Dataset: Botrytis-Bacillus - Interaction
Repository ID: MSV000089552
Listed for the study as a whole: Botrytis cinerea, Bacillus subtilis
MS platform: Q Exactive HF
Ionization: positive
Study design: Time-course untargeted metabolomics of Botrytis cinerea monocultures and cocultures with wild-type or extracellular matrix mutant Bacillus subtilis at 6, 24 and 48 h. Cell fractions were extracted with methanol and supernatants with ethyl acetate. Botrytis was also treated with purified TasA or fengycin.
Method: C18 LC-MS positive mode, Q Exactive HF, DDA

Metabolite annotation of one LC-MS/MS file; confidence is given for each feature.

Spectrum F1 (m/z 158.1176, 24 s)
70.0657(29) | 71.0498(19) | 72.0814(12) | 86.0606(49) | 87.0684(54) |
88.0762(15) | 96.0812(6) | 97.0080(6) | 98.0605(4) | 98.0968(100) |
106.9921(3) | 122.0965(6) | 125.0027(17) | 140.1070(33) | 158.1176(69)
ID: C8H16NO2+; most likely C8H15NO2 as [M+H]+. No structure assigned. Confidence 0.77.
Peaks: 158.1176 = C8H16NO2+ (precursor); 140.1070 = C8H14NO+ loss of H2O; 122.0965 = C8H12N+ loss of 2 H2O; 98.0968 = C6H12N+ loss of C2H4O2; 96.0812 = C6H10N+ loss of C2H6O2; 88.0762 = C4H10NO+ loss of C4H6O; 86.0606 = C4H8NO+ loss of C4H8O; 72.0814 = C4H10N+ loss of C4H6O2; 71.0498 = C4H7O+ loss of C4H9NO; 70.0657 = C4H8N+ loss of C4H8O2

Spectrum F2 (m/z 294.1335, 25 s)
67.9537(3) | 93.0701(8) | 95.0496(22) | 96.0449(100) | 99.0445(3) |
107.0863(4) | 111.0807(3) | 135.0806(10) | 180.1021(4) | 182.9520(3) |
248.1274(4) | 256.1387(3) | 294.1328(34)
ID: Composition C15H20NO5+; not identified further. Confidence 1.00.
Peaks: 294.1328 = C15H20NO5+ (precursor); 180.1021 = C10H14NO2+; 135.0806 = C9H11O+; 96.0449 = C5H6NO+; 95.0496 = C6H7O+; 93.0701 = C7H9+

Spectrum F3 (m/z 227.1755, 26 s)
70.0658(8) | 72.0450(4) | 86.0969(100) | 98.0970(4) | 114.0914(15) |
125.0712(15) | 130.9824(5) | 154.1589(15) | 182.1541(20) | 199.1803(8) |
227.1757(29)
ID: Composition C12H23N2O2+; not identified further. Class: Carboxylic acids and derivatives. Confidence 1.00.
Peaks: 227.1757 = C12H23N2O2+ (precursor); 199.1803 = C11H23N2O+ loss of CO; 182.1541 = C11H20NO+ loss of CH3NO; 154.1589 = C10H20N+ loss of C2H3NO2; 125.0712 = C6H9N2O+; 114.0914 = C6H12NO+; 86.0969 = C5H12N+; 72.0450 = C3H6NO+; 70.0658 = C4H8N+

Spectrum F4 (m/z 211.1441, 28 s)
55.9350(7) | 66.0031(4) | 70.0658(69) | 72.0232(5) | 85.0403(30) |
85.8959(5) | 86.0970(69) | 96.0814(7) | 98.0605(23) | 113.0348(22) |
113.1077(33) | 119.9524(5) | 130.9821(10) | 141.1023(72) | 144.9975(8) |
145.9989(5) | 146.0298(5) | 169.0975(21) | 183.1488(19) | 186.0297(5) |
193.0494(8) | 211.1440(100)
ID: C11H19N2O2+; most likely C11H18N2O2 as [M+H]+. No structure assigned. Confidence 0.95.
Peaks: 211.1440 = C11H19N2O2+ (precursor); 183.1488 = C10H19N2O+ loss of CO; 169.0975 = C8H13N2O2+ loss of C3H6; 141.1023 = C7H13N2O+ loss of C4H6O; 113.1077 = C6H13N2+ loss of C5H6O2; 113.0348 = C4H5N2O2+ loss of C7H14; 98.0605 = C5H8NO+; 96.0814 = C6H10N+; 86.0970 = C5H12N+; 85.0403 = C3H5N2O+; 70.0658 = C4H8N+
Ranked candidates for C11H18N2O2 [M+H]+: Cyclo(proline-leucine), CC(C)CC1NC(=O)C2CCCN2C1=O: 0.22; something else: 0.78

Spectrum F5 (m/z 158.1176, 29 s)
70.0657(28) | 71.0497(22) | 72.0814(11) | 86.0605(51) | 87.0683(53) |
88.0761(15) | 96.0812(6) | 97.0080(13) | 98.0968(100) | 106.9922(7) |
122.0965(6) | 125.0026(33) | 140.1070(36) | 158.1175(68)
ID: C8H16NO2+; most likely C8H15NO2 as [M+H]+. No structure assigned. Confidence 0.77.
Peaks: 158.1175 = C8H16NO2+ (precursor); 140.1070 = C8H14NO+ loss of H2O; 122.0965 = C8H12N+ loss of 2 H2O; 98.0968 = C6H12N+ loss of C2H4O2; 96.0812 = C6H10N+ loss of C2H6O2; 88.0761 = C4H10NO+ loss of C4H6O; 86.0605 = C4H8NO+ loss of C4H8O; 72.0814 = C4H10N+ loss of C4H6O2; 71.0497 = C4H7O+ loss of C4H9NO; 70.0657 = C4H8N+ loss of C4H8O2

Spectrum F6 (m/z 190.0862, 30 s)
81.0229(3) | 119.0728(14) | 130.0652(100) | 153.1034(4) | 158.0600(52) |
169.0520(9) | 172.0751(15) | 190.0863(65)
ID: C11H12NO2+; most likely C11H11NO2 as [M+H]+. No structure assigned. Confidence 0.94.
Peaks: 190.0863 = C11H12NO2+ (precursor); 172.0751 = C11H10NO+ loss of H2O; 158.0600 = C10H8NO+ loss of CH4O; 130.0652 = C9H8N+ loss of C2H4O2; 119.0728 = C8H9N+•
Ranked candidates for C11H11NO2 [M+H]+: Indole-3-propionic acid, O=C(O)CCc1c[nH]c2ccccc12: 0.14; something else: 0.86

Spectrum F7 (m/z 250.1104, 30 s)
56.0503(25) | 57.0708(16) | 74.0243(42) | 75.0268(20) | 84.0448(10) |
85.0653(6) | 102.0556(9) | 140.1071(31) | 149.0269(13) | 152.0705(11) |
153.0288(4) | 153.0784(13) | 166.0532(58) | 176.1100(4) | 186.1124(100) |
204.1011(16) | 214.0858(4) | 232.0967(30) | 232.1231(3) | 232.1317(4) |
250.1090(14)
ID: C10H20NO4S+; most likely C10H19NO4S as [M+H]+. No structure assigned. Confidence 0.98.
Peaks: 250.1090 = C10H20NO4S+ (precursor); 186.1124 = C9H16NO3+ loss of CH4OS; 176.1100 = C8H18NOS+ loss of C2H2O3; 166.0532 = C5H12NO3S+ loss of C5H8O; 153.0784 = C8H11NO2+•; 152.0705 = C8H10NO2+ loss of C2H10O2S; 149.0269 = C5H9O3S+; 140.1071 = C8H14NO+; 102.0556 = C4H8NO2+; 85.0653 = C5H9O+; 84.0448 = C4H6NO+; 74.0243 = C2H4NO2+; 57.0708 = C4H9+; 56.0503 = C3H6N+
Ranked candidates for C10H19NO4S [M+H]+: CCCCC(=O)NC(CCS(C)=O)C(=O)O (in silico): 0.12; something else: 0.88

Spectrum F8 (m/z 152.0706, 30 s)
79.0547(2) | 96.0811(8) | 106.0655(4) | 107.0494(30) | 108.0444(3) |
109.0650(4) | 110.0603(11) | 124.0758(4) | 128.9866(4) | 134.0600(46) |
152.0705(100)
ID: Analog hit: 3,4-dihydroxyphenylglycol | OCC(O)c1ccc(O)c(O)c1 | [M+H-H2O]+ | delta -0.9840 | +HN -O. Ion formula C8H10NO2+. Suggests O replaced by NH (such as acid to amide). Treat the relationship as a lead only.
Peaks: 152.0705 = C8H10NO2+ (precursor); 134.0600 = C8H8NO+ loss of H2O; 124.0758 = C7H10NO+ loss of CO; 110.0603 = C6H8NO+ loss of C2H2O; 108.0444 = C6H6NO+ loss of C2H4O; 107.0494 = C7H7O+ loss of CH3NO; 106.0655 = C7H8N+ loss of CH2O2; 96.0811 = C6H10N+ loss of C2O2; 79.0547 = C6H7+ loss of C2H3NO2

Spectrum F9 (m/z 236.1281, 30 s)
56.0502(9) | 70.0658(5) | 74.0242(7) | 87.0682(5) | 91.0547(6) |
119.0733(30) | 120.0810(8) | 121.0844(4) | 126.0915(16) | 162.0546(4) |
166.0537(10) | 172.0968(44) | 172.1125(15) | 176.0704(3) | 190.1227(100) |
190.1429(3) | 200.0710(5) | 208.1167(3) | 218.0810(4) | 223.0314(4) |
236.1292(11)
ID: C13H18NO3+; most likely C13H17NO3 as [M+H]+. No structure assigned. Class: Carboxylic acids and derivatives. Confidence 0.96.
Peaks: 236.1292 = C13H18NO3+ (precursor); 190.1227 = C12H16NO+ loss of CH2O2; 172.1125 = C12H14N+ loss of CH2O2 + H2O; 172.0968 = C8H14NO3+ loss of C5H4; 126.0915 = C7H12NO+; 120.0810 = C8H10N+; 119.0733 = C8H9N+•; 91.0547 = C7H7+; 74.0242 = C2H4NO2+; 70.0658 = C4H8N+; 56.0502 = C3H6N+
Ranked candidates for C13H17NO3 [M+H]+: CC(=O)C(C)NC(Cc1ccccc1)C(=O)O (in silico): 0.15; something else: 0.85

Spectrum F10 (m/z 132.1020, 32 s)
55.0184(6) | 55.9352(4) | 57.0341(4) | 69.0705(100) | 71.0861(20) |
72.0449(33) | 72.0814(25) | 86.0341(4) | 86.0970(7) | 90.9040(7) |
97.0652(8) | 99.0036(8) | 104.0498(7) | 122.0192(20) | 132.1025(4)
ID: C6H14NO2+; most likely C6H13NO2 as [M+H]+. No structure assigned. Confidence 0.97.
Peaks: 132.1025 = C6H14NO2+ (precursor); 97.0652 = C6H9O+ loss of H2O + NH3; 86.0970 = C5H12N+ loss of CH2O2; 72.0814 = C4H10N+ loss of C2H4O2; 72.0449 = C3H6NO+ loss of C3H8O; 71.0861 = C5H11+ loss of CH3NO2; 69.0705 = C5H9+ loss of CH5NO2; 57.0341 = C3H5O+ loss of C3H9NO; 55.0184 = C3H3O+ loss of C3H11NO
Ranked candidates for C6H13NO2 [M+H]+: 2-hydroxy-4-methylpentanamide, CC(C)CC(O)C(N)=O: 0.07; 2-hydroxy-3-methylpentanamide, CCC(C)C(O)C(N)=O: 0.05; 2-hydroxyhexanamide, CCCCC(O)C(N)=O: 0.04; something else: 0.84

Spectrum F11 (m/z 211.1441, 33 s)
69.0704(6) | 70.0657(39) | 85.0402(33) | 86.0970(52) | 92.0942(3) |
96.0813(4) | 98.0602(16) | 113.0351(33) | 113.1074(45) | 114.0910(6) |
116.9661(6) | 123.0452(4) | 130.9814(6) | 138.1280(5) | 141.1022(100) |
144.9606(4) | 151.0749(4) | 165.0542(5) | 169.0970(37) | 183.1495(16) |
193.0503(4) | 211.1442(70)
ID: C11H19N2O2+; most likely C11H18N2O2 as [M+H]+. No structure assigned. Confidence 0.97.
Peaks: 211.1442 = C11H19N2O2+ (precursor); 183.1495 = C10H19N2O+ loss of CO; 169.0970 = C8H13N2O2+ loss of C3H6; 141.1022 = C7H13N2O+ loss of C4H6O; 138.1280 = C9H16N+ loss of C2H3NO2; 123.0452 = C7H7O2+ loss of C4H12N2; 114.0910 = C6H12NO+ loss of C5H7NO; 113.1074 = C6H13N2+ loss of C5H6O2; 113.0351 = C4H5N2O2+ loss of C7H14; 98.0602 = C5H8NO+; 96.0813 = C6H10N+; 86.0970 = C5H12N+; 85.0402 = C3H5N2O+; 70.0657 = C4H8N+; 69.0704 = C5H9+
Ranked candidates for C11H18N2O2 [M+H]+: Cyclo(proline-leucine), CC(C)CC1NC(=O)C2CCCN2C1=O: 0.22; something else: 0.78

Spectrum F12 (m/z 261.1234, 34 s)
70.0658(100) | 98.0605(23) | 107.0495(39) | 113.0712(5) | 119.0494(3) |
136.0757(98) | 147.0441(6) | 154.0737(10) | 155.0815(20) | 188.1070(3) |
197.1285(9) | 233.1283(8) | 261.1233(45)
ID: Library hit: cyclo(tyrosyl-prolyl); C14H16N2O3; [M+H]+; O=C1C(Cc2ccc(O)cc2)N=C(O)C2CCCN12.
Peaks: 261.1233 = C14H17N2O3+ (precursor); 233.1283 = C13H17N2O2+ loss of CO; 188.1070 = C12H14NO+ loss of C2H3NO2; 155.0815 = C7H11N2O2+ (*C1N=C(O)C2CCCN2C1=O); 154.0737 = C7H10N2O2+•; 147.0441 = C9H7O2+; 136.0757 = C8H10NO+ tyrosine immonium; 119.0494 = C8H7O+; 113.0712 = C5H9N2O+; 107.0495 = C7H7O+ hydroxybenzyl; 98.0605 = C5H8NO+; 70.0658 = C4H8N+ pyrrolinium (proline/pyrrolidine immonium)
